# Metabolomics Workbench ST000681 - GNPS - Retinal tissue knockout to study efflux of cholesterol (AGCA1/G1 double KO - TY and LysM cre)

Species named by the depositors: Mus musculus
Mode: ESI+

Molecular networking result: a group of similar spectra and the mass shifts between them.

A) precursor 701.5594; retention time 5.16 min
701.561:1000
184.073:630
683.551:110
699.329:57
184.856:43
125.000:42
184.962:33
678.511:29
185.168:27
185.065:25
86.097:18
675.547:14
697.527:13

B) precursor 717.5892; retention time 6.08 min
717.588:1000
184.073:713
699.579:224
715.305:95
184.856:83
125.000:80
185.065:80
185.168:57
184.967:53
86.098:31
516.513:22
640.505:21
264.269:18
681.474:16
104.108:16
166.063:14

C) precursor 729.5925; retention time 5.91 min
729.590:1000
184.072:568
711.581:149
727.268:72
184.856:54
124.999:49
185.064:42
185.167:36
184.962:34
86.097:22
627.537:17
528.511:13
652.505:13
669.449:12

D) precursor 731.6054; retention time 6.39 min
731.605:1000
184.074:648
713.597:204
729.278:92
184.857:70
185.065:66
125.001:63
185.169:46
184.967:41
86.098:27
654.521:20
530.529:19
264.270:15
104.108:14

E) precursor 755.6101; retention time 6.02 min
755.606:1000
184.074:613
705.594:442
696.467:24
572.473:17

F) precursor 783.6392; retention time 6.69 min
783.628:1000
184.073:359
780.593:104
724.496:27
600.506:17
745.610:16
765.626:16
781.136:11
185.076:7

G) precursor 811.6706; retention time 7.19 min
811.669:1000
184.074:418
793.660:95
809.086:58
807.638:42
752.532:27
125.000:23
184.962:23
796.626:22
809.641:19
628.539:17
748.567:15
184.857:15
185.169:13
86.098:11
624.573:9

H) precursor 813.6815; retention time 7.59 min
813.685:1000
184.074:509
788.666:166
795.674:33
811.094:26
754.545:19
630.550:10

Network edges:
D = C +H2 (2.013)
C = A +C2H4 (28.033)
C = B +C (12.003)
G = C +C6H10 (82.078)
H = G +H2 (2.011)
H = F +C2H6 (30.042)
F = E +C2H4 (28.029)

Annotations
C: Lipid: SM 36:2;O2 (C41H81N2O6P, [M+H]+).
D: SM 36:1;O2, C41H83N2O6P, [M+H]+; sphingomyelin by its class-specific fragments.
A: Level 3: SM 34:2;O2 | C39H77N2O6P | [M+H]+. Sum composition; the individual chains are not resolved.
B: Main product ions: 699.579 C40H80N2O5P+, 184.073 C5H15NO4P+, 125.000 C2H6O4P+. Fragments are those of a sphingomyelin. Mass fits SM 35:1;O2, C40H81N2O6P, as [M+H]+.
G: Level 3: SM 42:3;O2 | C47H91N2O6P | [M+H]+. Only the total of carbons and double bonds is known.
H: sphingomyelin; SM 42:2;O2; C47H93N2O6P; [M+H]+. Sum composition; the individual chains are not resolved.
F: Level 3: SM 40:3;O2 | C45H87N2O6P | [M+H]+. Only the total of carbons and double bonds is known.
E: sphingomyelin; SM 38:3;O2; C43H83N2O6P; [M+H]+.
